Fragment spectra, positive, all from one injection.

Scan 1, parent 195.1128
70.066;12% [C4H8N+ (loss of C6H7NO2)]
81.071;1% [C6H9+ (loss of C4H6N2O2)]
89.060;1%
93.071;1% [C7H9+ (loss of C3H6N2O2)]
98.061;2% [C5H8NO+ (loss of C5H7NO)]
113.964;3%
121.066;1% [C8H9O+ (loss of C2H6N2O)]
125.071;1% [C6H9N2O+ (loss of C4H6O)]
131.975;1%
135.092;6% [C8H11N2+ (loss of C2H4O2)]
135.117;1%
136.076;1% [C8H10NO+ (loss of C2H5NO)]
145.029;1%
147.092;2% [C9H11N2+ (loss of CH4O2)]
149.060;3% [C9H9O2+ (loss of CH6N2)]
149.108;4% [C9H13N2+ (loss of CH2O2)]
150.092;2% [C9H12NO+ (loss of CH3NO)]
153.055;1%
159.092;1% [C10H11N2+ (loss of 2 H2O)]
168.103;1% [C9H14NO2+ (loss of HCN)]
177.055;4%
177.103;12% [C10H13N2O+ (loss of H2O)]
178.049;1%
178.087;2% [C10H12NO2+ (loss of NH3)]
195.113;100% [precursor]
Result: The ion is C10H15N2O2+. Estimated probability 0.99. tR 9.7 min.

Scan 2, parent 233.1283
70.066;4% [C4H8N+ (loss of C9H9NO2)]
78.968;3%
81.034;4% [C5H5O+ (loss of C8H12N2O)]
86.097;4% [C5H12N+ (loss of C8H5NO2)]
95.050;4% [C6H7O+ (loss of C7H10N2O)]
108.045;4% [C6H6NO+ (loss of C7H11NO)]
109.029;23% [C6H5O2+ (loss of C7H12N2)]
120.081;6% [C8H10N+ (loss of C5H7NO2)]
123.044;4% [C7H7O2+ (loss of C6H10N2)]
145.065;3% [C10H9O+ (loss of C3H8N2O)]
151.039;16%
163.076;4% [C10H11O2+ (loss of C3H6N2)]
187.076;4% [C12H11O2+ (loss of CH6N2)]
187.123;4%
188.108;3% [C12H14NO+ (loss of CH3NO)]
188.144;3%
190.063;6%
191.072;6%
192.067;4%
205.135;8% [C12H17N2O+ (loss of CO)]
211.019;12%
215.071;5%
215.118;19%
215.144;3%
216.103;4% [C13H14NO2+ (loss of NH3)]
216.123;5%
229.030;9%
233.129;100% [precursor]
Result: The ion is C13H17N2O2+. Possibly formed in the source. Estimated probability 0.93. tR 9.7 min.

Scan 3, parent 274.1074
81.034;7% [C5H5O+ (loss of C10H11NO3)]
86.097;8%
122.060;9% [C7H8NO+ (loss of C8H8O3)]
126.055;6% [C6H8NO2+ (loss of C9H8O2)]
131.050;8% [C9H7O+ (loss of C6H9NO3)]
135.044;8% [C8H7O2+ (loss of C7H9NO2)]
166.050;8% [C8H8NO3+ (loss of C7H8O)]
170.097;10% [C12H12N+ (loss of C3H4O4)]
178.086;5%
179.034;7% [C9H7O4+ (loss of C6H9N)]
186.055;9% [C11H8NO2+ (loss of C4H8O2)]
186.092;11% [C12H12NO+ (loss of C3H4O3)]
190.086;5% [C11H12NO2+ (loss of C4H4O2)]
199.076;22% [C13H11O2+ (loss of C2H5NO2)]
214.087;7% [C13H12NO2+ (loss of C2H4O2)]
216.102;20% [C13H14NO2+ (loss of C2H2O2)]
218.082;6% [C12H12NO3+ (loss of C3H4O)]
228.103;51% [C14H14NO2+ (loss of CH2O2)]
229.086;11% [C14H13O3+ (loss of CH3NO)]
232.097;12% [C13H14NO3+ (loss of C2H2O)]
233.081;15% [C13H13O4+ (loss of C2H3N)]
238.087;4% [C15H12NO2+ (loss of 2 H2O)]
246.078;8% [C13H12NO4+ (loss of C2H4)]
246.114;11% [C14H16NO3+ (loss of CO)]
256.064;5%
256.096;29%
257.081;7% [C15H13O4+ (loss of NH3)]
274.108;100% [precursor]
Result: The ion is C15H16NO4+. Possibly formed in the source. Estimated probability 1.00. tR 9.8 min.

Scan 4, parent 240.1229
60.029;1%
69.071;2% [C5H9+ (loss of C7H9NO4)]
70.066;2% [C4H8N+ (loss of C8H10O4)]
72.081;2% [C4H10N+ (loss of C8H8O4)]
81.034;3% [C5H5O+ (loss of C7H13NO3)]
86.097;3% [C5H12N+ (loss of C7H6O4)]
126.056;12% [C6H8NO2+ (loss of C6H10O2)]
137.096;3% [C9H13O+ (loss of C3H5NO3)]
140.035;2% [C6H6NO3+ (loss of C6H12O)]
144.102;2% [C7H14NO2+ (loss of C5H4O2)]
154.087;2% [C8H12NO2+ (loss of C4H6O2)]
163.087;1%
164.071;1% [C9H10NO2+ (loss of C3H8O2)]
176.071;1% [C10H10NO2+ (loss of C2H8O2)]
177.103;2%
181.098;2%
182.118;2% [C10H16NO2+ (loss of C2H2O2)]
187.087;1%
194.082;2% [C10H12NO3+ (loss of C2H6O)]
194.118;17% [C11H16NO2+ (loss of CH2O2)]
196.153;3%
212.109;1%
212.129;1% [C11H18NO3+ (loss of CO)]
217.066;1%
222.077;2%
222.114;4% [C12H16NO3+ (loss of H2O)]
223.108;2%
240.124;100% [precursor]
Result: C12H18NO4+; most likely C12H17NO4 as [M+H]+. No structure assigned. Estimated probability 0.91. tR 9.8 min.

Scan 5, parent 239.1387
69.071;8% [C5H9+ (loss of C7H10N2O3)]
70.066;7% [C4H8N+ (loss of C8H11NO3)]
80.050;13% [C5H6N+ (loss of C7H13NO3)]
81.071;5% [C6H9+ (loss of C6H10N2O3)]
86.097;8% [C5H12N+ (loss of C7H7NO3)]
89.061;24%
114.092;21% [C6H12NO+ (loss of C6H7NO2)]
117.070;6% [C9H9+ (loss of C3H10N2O3)]
126.055;19% [C6H8NO2+ (loss of C6H11NO)]
133.086;7%
137.096;7% [C9H13O+ (loss of C3H6N2O2)]
153.102;5% [C8H13N2O+ (loss of C4H6O2)]
161.108;6% [C10H13N2+ (loss of C2H6O3)]
167.118;7% [C9H15N2O+ (loss of C3H4O2)]
177.103;14% [C10H13N2O+ (loss of C2H6O2)]
179.119;14% [C10H15N2O+ (loss of C2H4O2)]
191.154;6%
193.134;31% [C11H17N2O+ (loss of CH2O2)]
194.118;27% [C11H16NO2+ (loss of CH3NO)]
195.114;37% [C10H15N2O2+ (loss of C2H4O)]
195.149;29% [C11H19N2O+ (loss of CO2)]
211.075;6%
211.144;7% [C11H19N2O2+ (loss of CO)]
216.011;6%
221.132;14%
221.167;29%
222.113;6% [C12H16NO3+ (loss of NH3)]
239.139;100% [precursor]
Result: The ion is C12H19N2O3+. Estimated probability 0.90. tR 9.8 min.

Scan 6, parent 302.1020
70.066;11% [C4H8N+]
81.034;15% [C5H5O+]
86.097;28%
95.050;11% [C6H7O+]
108.045;11% [C6H6NO+ (loss of C10H10O4)]
110.061;11% [C6H8NO+ (loss of C10H8O4)]
120.081;13% [C8H10N+ (loss of C8H6O5)]
121.029;19% [C7H5O2+ (loss of C9H11NO3)]
151.041;9% [C8H7O3+ (loss of C8H9NO2)]
173.061;11% [C11H9O2+ (loss of C5H7NO3)]
175.040;22% [C10H7O3+ (loss of C6H9NO2)]
177.055;20% [C10H9O3+ (loss of C6H7NO2)]
200.108;10% [C13H14NO+ (loss of C3H2O4)]
214.088;12% [C13H12NO2+ (loss of C3H4O3)]
242.089;21%
254.103;10%
256.097;45% [C15H14NO3+ (loss of CH2O2)]
256.134;19%
257.129;13%
274.108;14% [C15H16NO4+ (loss of CO)]
274.145;12%
284.060;10%
284.093;44% [C16H14NO4+ (loss of H2O)]
284.129;12%
285.076;18% [C16H13O5+ (loss of NH3)]
285.123;9%
285.160;11%
302.103;100% [precursor]
Result: The ion is C16H16NO5+. Estimated probability 0.99. tR 9.9 min.

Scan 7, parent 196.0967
70.066;3%
72.082;4%
108.045;100% [C6H6NO+ (loss of C4H8O2)]
109.048;2%
113.964;7%
131.975;2%
136.076;4%
150.092;6% [C9H12NO+ (loss of CH2O2)]
169.134;3%
178.049;2%
178.087;13% [C10H12NO2+ (loss of H2O)]
196.098;18% [precursor]
Result: The ion is C10H14NO3+. Estimated probability 1.00. tR 9.9 min.

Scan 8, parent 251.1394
81.034;4% [C5H5O+ (loss of C8H14N2O2)]
86.097;8% [C5H12N+ (loss of C8H7NO3)]
95.086;5% [C7H11+ (loss of C6H8N2O3)]
109.102;4% [C8H13+ (loss of C5H6N2O3)]
121.029;4% [C7H5O2+ (loss of C6H14N2O)]
121.065;6% [C8H9O+ (loss of C5H10N2O2)]
130.009;4%
140.107;4% [C8H14NO+ (loss of C5H5NO2)]
147.080;4% [C10H11O+ (loss of C3H8N2O2)]
149.060;4% [C9H9O2+ (loss of C4H10N2O)]
164.071;8% [C9H10NO2+ (loss of C4H9NO)]
164.095;5% [C9H12N2O+•]
165.103;17% [C9H13N2O+ (loss of C4H6O2)]
173.108;5% [C11H13N2+ (loss of C2H6O3)]
191.071;4% [C11H11O3+ (loss of C2H8N2)]
191.119;22% [C11H15N2O+ (loss of C2H4O2)]
203.117;4%
205.133;6%
206.118;7%
211.145;11%
221.129;10% [C12H17N2O2+ (loss of CH2O)]
223.144;4% [C12H19N2O2+ (loss of CO)]
224.130;4% [C12H18NO3+ (loss of HCN)]
229.062;7%
233.044;7%
233.129;14% [C13H17N2O2+ (loss of H2O)]
233.155;4%
251.139;100% [precursor]
Result: The ion is C13H19N2O3+. Estimated probability 0.99. tR 9.9 min.

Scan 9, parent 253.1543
69.071;6% [C5H9+ (loss of C8H12N2O3)]
70.066;6% [C4H8N+ (loss of C9H13NO3)]
72.082;9% [C4H10N+ (loss of C9H11NO3)]
81.034;9% [C5H5O+ (loss of C8H16N2O2)]
86.097;10% [C5H12N+ (loss of C8H9NO3)]
88.076;8% [C4H10NO+ (loss of C9H11NO2)]
112.076;10% [C6H10NO+ (loss of C7H11NO2)]
140.035;14% [C6H6NO3+ (loss of C7H15N)]
140.071;18% [C7H10NO2+ (loss of C6H11NO)]
147.092;40% [C9H11N2+ (loss of C4H10O3)]
154.087;38% [C8H12NO2+ (loss of C5H9NO)]
165.054;6%
165.103;100% [C9H13N2O+ (loss of C4H8O2)]
166.087;8% [C9H12NO2+ (loss of C4H9NO)]
183.115;6%
188.071;12%
190.087;7% [C11H12NO2+ (loss of C2H9NO)]
193.099;8% [C10H13N2O2+ (loss of C3H8O)]
194.082;7% [C10H12NO3+ (loss of C3H9N)]
197.165;73% [C11H21N2O+ (loss of C2O2)]
208.097;7% [C11H14NO3+ (loss of C2H7N)]
208.134;6% [C12H18NO2+ (loss of CH3NO)]
218.082;6%
225.160;28% [C12H21N2O2+ (loss of CO)]
235.145;14% [C13H19N2O2+ (loss of H2O)]
236.093;8%
236.129;8% [C13H18NO3+ (loss of NH3)]
253.156;33% [precursor]
Result: Ion formula probably C13H21N2O3+. Estimated probability 0.75. tR 9.9 min.

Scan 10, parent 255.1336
81.034;4% [C5H5O+ (loss of C7H14N2O3)]
86.097;5% [C5H12N+ (loss of C7H7NO4)]
135.092;14% [C8H11N2+ (loss of C4H8O4)]
142.051;2%
147.092;7% [C9H11N2+ (loss of C3H8O4)]
149.108;10% [C9H13N2+ (loss of C3H6O4)]
151.087;4%
158.061;4%
159.093;7% [C10H11N2+ (loss of C2H8O4)]
165.071;2%
165.103;12% [C9H13N2O+ (loss of C3H6O3)]
171.081;3%
177.103;100% [C10H13N2O+ (loss of C2H6O3)]
182.097;5%
183.081;2%
186.092;3%
195.113;65% [C10H15N2O2+ (loss of C2H4O2)]
199.076;4%
210.093;5%
213.124;14% [C10H17N2O3+ (loss of C2H2O)]
214.087;6%
227.071;13%
228.102;10%
233.025;4%
237.124;70% [C12H17N2O3+ (loss of H2O)]
238.066;3%
238.087;3%
238.128;2%
Result: The ion is C12H19N2O4+. Estimated probability 1.00. tR 9.9 min.

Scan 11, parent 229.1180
70.066;38% [C4H8N+ (loss of C6H9NO4)]
81.034;9% [C5H5O+ (loss of C5H12N2O3)]
86.097;96% [C5H12N+ (loss of C5H5NO4)]
87.100;53%
88.104;11%
98.060;6% [C5H8NO+ (loss of C5H9NO3)]
116.071;28% [C5H10NO2+ (loss of C5H7NO2)]
135.092;22% [C8H11N2+ (loss of C2H6O4)]
139.087;12% [C7H11N2O+ (loss of C3H6O3)]
149.071;9% [C8H9N2O+ (loss of C2H8O3)]
151.087;100% [C8H11N2O+ (loss of C2H6O3)]
154.160;9%
155.163;7%
156.166;11%
165.103;10% [C9H13N2O+ (loss of CH2O2 + H2O)]
175.087;9% [C10H11N2O+ (loss of 3 H2O)]
181.098;13% [C9H13N2O2+ (loss of CH4O2)]
182.154;6%
183.081;11%
184.161;22%
193.098;76% [C10H13N2O2+ (loss of 2 H2O)]
194.081;7% [C10H12NO3+ (loss of H2O + NH3)]
199.180;7%
201.068;11%
201.187;25%
211.051;15%
211.075;9%
211.109;27% [C10H15N2O3+ (loss of H2O)]
Result: C10H17N2O4+; most likely C10H16N2O4 as [M+H]+. No structure assigned. Estimated probability 0.86. tR 9.9 min.

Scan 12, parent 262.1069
68.050;2%
81.034;9% [C5H5O+ (loss of C9H11NO3)]
94.029;100% [C5H4NO+ (loss of C9H12O3)]
122.060;3%
123.044;4%
132.081;5% [C9H10N+ (loss of C5H6O4)]
133.065;4%
134.060;2%
135.045;17% [C8H7O2+ (loss of C6H9NO2)]
136.039;2%
138.055;6% [C7H8NO2+ (loss of C7H8O2)]
139.064;2%
146.060;4%
150.055;7% [C8H8NO2+ (loss of C6H8O2)]
151.076;59% [C9H11O2+ (loss of C5H5NO2)]
160.076;4%
174.092;9% [C11H12NO+ (loss of C3H4O3)]
176.071;10% [C10H10NO2+ (loss of C4H6O2)]
184.076;15% [C12H10NO+ (loss of C2H6O3)]
198.092;4%
201.079;2%
202.087;73% [C12H12NO2+ (loss of C2H4O2)]
216.103;16% [C13H14NO2+ (loss of CH2O2)]
226.087;15% [C14H12NO2+ (loss of 2 H2O)]
244.097;54% [C14H14NO3+ (loss of H2O)]
262.108;25% [precursor]
Result: Ion formula probably C14H16NO4+. Another ion of the same compound would help confirm this. Estimated probability 0.81. tR 9.9 min.

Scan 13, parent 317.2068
70.066;8% [C4H8N+]
72.081;6% [C4H10N+]
81.034;10% [C5H5O+]
86.097;76% [C5H12N+]
108.045;5% [C6H6NO+]
109.029;20% [C6H5O2+]
132.102;27% [C6H14NO2+ (loss of C9H15NO3)]
158.118;100% [C8H16NO2+ (loss of C7H13NO3)]
176.108;5%
212.071;14%
214.123;7% [C14H16NO+ (loss of CH13NO4)]
229.048;39%
229.133;11%
230.053;10%
240.064;6%
245.081;9%
254.080;5%
258.077;8%
271.110;8%
271.144;7%
272.091;12%
272.128;11%
289.097;10%
299.106;8%
299.141;6%
299.172;8%
300.087;13%
300.123;8%
Result: C15H29N2O5+; most likely C15H28N2O5 as [M+H]+. No structure assigned. Likely class: Carboxylic acids and derivatives. Estimated probability 0.98. tR 10.0 min.

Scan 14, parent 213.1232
61.029;2% [C2H5O2+ (loss of C8H12N2O)]
70.066;2%
72.082;3% [C4H10N+ (loss of C6H7NO3)]
86.097;2% [C5H12N+ (loss of C5H5NO3)]
123.092;2%
135.092;24% [C8H11N2+ (loss of C2H6O3)]
140.144;1%
147.092;2%
149.108;8% [C9H13N2+ (loss of CH2O2 + H2O)]
151.087;3% [C8H11N2O+ (loss of C2H6O2)]
159.092;2%
165.103;3% [C9H13N2O+ (loss of CH4O2)]
168.139;1%
177.103;47% [C10H13N2O+ (loss of 2 H2O)]
185.165;2%
195.113;40% [C10H15N2O2+ (loss of H2O)]
213.124;100% [precursor]
Result: C10H17N2O3+; most likely C10H16N2O3 as [M+H]+. No structure assigned. Likely class: Diazines. Estimated probability 0.99. tR 10.0 min.
Structure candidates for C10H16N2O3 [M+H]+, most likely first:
  Cc1cnc(C)c(CC(O)C(O)CO)n1 (in silico) (0.08)
  4-(5,6-dimethylpyrazin-2-yl)butane-1,2,3-triol, Cc1ncc(CC(O)C(O)CO)nc1C (0.07)
  Cc1cnc(CC(O)C(O)CO)c(C)n1 (in silico) (0.04)
  none of these (0.81)

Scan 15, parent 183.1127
98.985;5%
113.964;2%
123.092;9% [C7H11N2+ (loss of C2H4O2)]
127.016;3%
135.092;12% [C8H11N2+ (loss of CH4O2)]
139.087;3% [C7H11N2O+ (loss of C2H4O)]
141.959;2%
155.047;2%
165.103;69% [C9H13N2O+ (loss of H2O)]
183.113;100% [precursor]
Result: The ion is C9H15N2O2+. Estimated probability 0.99. tR 10.0 min.

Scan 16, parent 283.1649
70.066;7% [C4H8N+]
72.082;17% [C4H10N+]
84.045;5% [C4H6NO+ (loss of C10H17NO3)]
86.097;8% [C5H12N+ (loss of C9H11NO4)]
110.072;6%
120.081;4%
121.029;4%
137.060;6% [C8H9O2+ (loss of C6H14N2O2)]
138.092;28% [C8H12NO+ (loss of C6H11NO3)]
139.086;4%
140.108;7% [C8H14NO+ (loss of C6H9NO3)]
154.123;4%
156.102;6% [C8H14NO2+ (loss of C6H9NO2)]
156.139;12% [C9H18NO+ (loss of C5H5NO3)]
157.143;14%
158.145;12%
166.123;5% [C10H16NO+ (loss of C4H7NO3)]
182.082;12% [C9H12NO3+ (loss of C5H11NO)]
184.097;13% [C9H14NO3+ (loss of C5H9NO)]
192.139;9% [C12H18NO+ (loss of C2H5NO3)]
220.134;43% [C13H18NO2+ (loss of CH5NO2)]
223.076;4%
238.145;100% [C13H20NO3+ (loss of CH3NO)]
255.103;5%
265.087;4%
266.140;31% [C14H20NO4+ (loss of NH3)]
269.129;5%
283.166;14% [precursor]
Result: The ion is C14H23N2O4+. Estimated probability 0.93. tR 10.0 min.

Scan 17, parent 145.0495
53.039;4%
55.019;2%
57.034;4%
62.930;6%
71.013;3%
71.050;24% [C4H7O+ (loss of C2H2O3)]
81.034;6% [C5H5O+ (loss of CH2O2 + H2O)]
85.029;7% [C4H5O2+ (loss of C2H4O2)]
99.045;100% [C5H7O2+ (loss of CH2O2)]
101.024;3%
103.956;17%
121.967;72%
122.019;3%
127.039;29% [C6H7O3+ (loss of H2O)]
131.962;5%
145.050;19% [precursor]
Result: The ion is C6H9O4+. Estimated probability 0.99. tR 10.0 min.

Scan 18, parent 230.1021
70.066;31% [C4H8N+ (loss of C6H8O5)]
72.081;31% [C4H10N+ (loss of C6H6O5)]
80.050;23% [C5H6N+ (loss of C5H10O5)]
81.034;26% [C5H5O+ (loss of C5H11NO4)]
84.081;88% [C5H10N+ (loss of C5H6O5)]
86.061;71% [C4H8NO+ (loss of C6H8O4)]
86.097;56% [C5H12N+ (loss of C5H4O5)]
97.029;22% [C5H5O2+ (loss of C5H11NO3)]
98.061;75% [C5H8NO+ (loss of C5H8O4)]
99.045;20% [C5H7O2+ (loss of C5H9NO3)]
105.070;34% [C8H9+ (loss of C2H7NO5)]
120.081;29% [C8H10N+ (loss of C2H6O5)]
123.092;33%
143.086;22%
152.091;43%
166.087;21% [C9H12NO2+ (loss of CH2O2 + H2O)]
171.081;22%
182.082;38% [C9H12NO3+ (loss of CH4O2)]
187.077;19%
194.082;100% [C10H12NO3+ (loss of 2 H2O)]
194.101;34%
202.087;29%
202.124;27%
203.119;19%
212.071;62%
212.092;62% [C10H14NO4+ (loss of H2O)]
212.109;28%
212.129;29%
Result: The ion is C10H16NO5+. Estimated probability 0.99. tR 10.1 min.

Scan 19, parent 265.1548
69.071;13% [C5H9+ (loss of C9H12N2O3)]
70.066;16% [C4H8N+ (loss of C10H13NO3)]
72.082;85% [C4H10N+ (loss of C10H11NO3)]
81.034;13% [C5H5O+ (loss of C9H16N2O2)]
81.071;10% [C6H9+ (loss of C8H12N2O3)]
111.044;13% [C6H7O2+ (loss of C8H14N2O)]
118.087;17% [C5H12NO2+ (loss of C9H9NO)]
120.081;12% [C8H10N+ (loss of C6H11NO3)]
123.045;16% [C7H7O2+ (loss of C7H14N2O)]
135.081;10% [C9H11O+ (loss of C5H10N2O2)]
169.049;17%
178.087;10% [C10H12NO2+ (loss of C4H9NO)]
182.903;16%
187.124;55% [C12H15N2+ (loss of C2H6O3)]
192.138;30% [C12H18NO+ (loss of C2H3NO2)]
201.128;14%
205.087;10% [C12H13O3+ (loss of C2H8N2)]
205.135;21% [C12H17N2O+ (loss of C2H4O2)]
219.116;10%
220.098;11% [C12H14NO3+ (loss of C2H7N)]
220.134;90% [C13H18NO2+ (loss of CH3NO)]
235.133;10%
237.056;12%
237.091;19%
238.146;14%
247.143;32%
248.129;15% [C14H18NO3+ (loss of NH3)]
265.155;100% [precursor]
Result: C14H21N2O3+; most likely C14H20N2O3 as [M+H]+. No structure assigned. Estimated probability 0.70. tR 10.1 min.

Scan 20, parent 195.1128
70.066;12% [C4H8N+ (loss of C6H7NO2)]
81.070;1% [C6H9+ (loss of C4H6N2O2)]
89.060;1%
93.071;1% [C7H9+ (loss of C3H6N2O2)]
95.086;1% [C7H11+ (loss of C3H4N2O2)]
98.061;2% [C5H8NO+ (loss of C5H7NO)]
107.086;1% [C8H11+ (loss of C2H4N2O2)]
108.045;3% [C6H6NO+ (loss of C4H9NO)]
112.991;1%
113.964;3%
125.071;1% [C6H9N2O+ (loss of C4H6O)]
131.974;1%
135.092;5% [C8H11N2+ (loss of C2H4O2)]
135.117;1%
136.076;1% [C8H10NO+ (loss of C2H5NO)]
147.092;2% [C9H11N2+ (loss of CH4O2)]
149.060;1% [C9H9O2+ (loss of CH6N2)]
149.096;1%
149.108;4% [C9H13N2+ (loss of CH2O2)]
150.092;1% [C9H12NO+ (loss of CH3NO)]
154.087;1% [C8H12NO2+ (loss of C2H3N)]
159.092;1% [C10H11N2+ (loss of 2 H2O)]
177.055;3%
177.103;12% [C10H13N2O+ (loss of H2O)]
177.129;1%
178.050;1%
178.087;2% [C10H12NO2+ (loss of NH3)]
195.113;100% [precursor]
Result: The ion is C10H15N2O2+. Estimated probability 0.99. tR 10.1 min.

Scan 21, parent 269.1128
70.066;7% [C4H8N+ (loss of C8H9NO5)]
72.082;5% [C4H10N+ (loss of C8H7NO5)]
81.034;4% [C5H5O+ (loss of C7H12N2O4)]
81.071;4% [C6H9+ (loss of C6H8N2O5)]
86.097;20% [C5H12N+ (loss of C7H5NO5)]
125.024;6% [C6H5O3+ (loss of C6H12N2O2)]
125.060;5% [C7H9O2+ (loss of C5H8N2O3)]
128.107;39% [C7H14NO+ (loss of C5H3NO4)]
177.103;5% [C10H13N2O+ (loss of C2H4O4)]
183.113;10% [C9H15N2O2+ (loss of C3H2O3)]
188.071;4%
195.118;5%
205.098;100% [C11H13N2O2+ (loss of CH2O2 + H2O)]
211.109;5% [C10H15N2O3+ (loss of C2H2O2)]
223.082;5%
223.108;66% [C11H15N2O3+ (loss of CH2O2)]
223.146;7%
224.071;10%
224.129;7%
227.071;4%
233.092;5%
241.087;12%
241.133;7%
241.192;7%
242.082;17%
251.074;4%
251.103;41% [C12H15N2O4+ (loss of H2O)]
251.136;5%
Result: The ion is C12H17N2O5+. Estimated probability 0.99. tR 10.1 min.

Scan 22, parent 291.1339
69.071;12% [C5H9+]
81.034;17% [C5H5O+]
81.071;21% [C6H9+]
93.070;12% [C7H9+ (loss of C8H10N2O4)]
95.086;11% [C7H11+ (loss of C8H8N2O4)]
105.071;14% [C8H9+ (loss of C7H10N2O4)]
109.066;17% [C7H9O+ (loss of C8H10N2O3)]
121.102;10% [C9H13+ (loss of C6H6N2O4)]
124.040;11% [C6H6NO2+ (loss of C9H13NO2)]
134.097;20% [C9H12N+ (loss of C6H7NO4)]
135.081;15% [C9H11O+ (loss of C6H8N2O3)]
144.103;12% [C7H14NO2+ (loss of C8H5NO2)]
149.096;16% [C10H13O+ (loss of C5H6N2O3)]
158.060;11% [C10H8NO+ (loss of C5H11NO3)]
161.096;12% [C11H13O+ (loss of C4H6N2O3)]
163.076;15% [C10H11O2+ (loss of C5H8N2O2)]
166.087;18% [C9H12NO2+ (loss of C6H7NO2)]
175.149;13% [C13H19+ (loss of C2N2O4)]
177.103;32% [C10H13N2O+ (loss of C5H6O3)]
186.055;15% [C11H8NO2+ (loss of C4H11NO2)]
195.114;100% [C10H15N2O2+ (loss of C5H4O2)]
214.087;25% [C13H12NO2+ (loss of C2H7NO2)]
246.112;22%
247.087;10%
256.098;17% [C15H14NO3+ (loss of H2O + NH3)]
273.186;31%
274.108;20% [C15H16NO4+ (loss of NH3)]
291.133;38% [precursor]
Result: The ion is C15H19N2O4+. Estimated probability 0.99. tR 10.2 min.

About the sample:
Source given for the study: cereal vinegar sediment (food)
Instrument: Q Exactive HF-X
Extract: 80% methanol
Material: cereal vinegar sediment
Method: positive mode, HSS T3, Q Exactive HF-X
Project: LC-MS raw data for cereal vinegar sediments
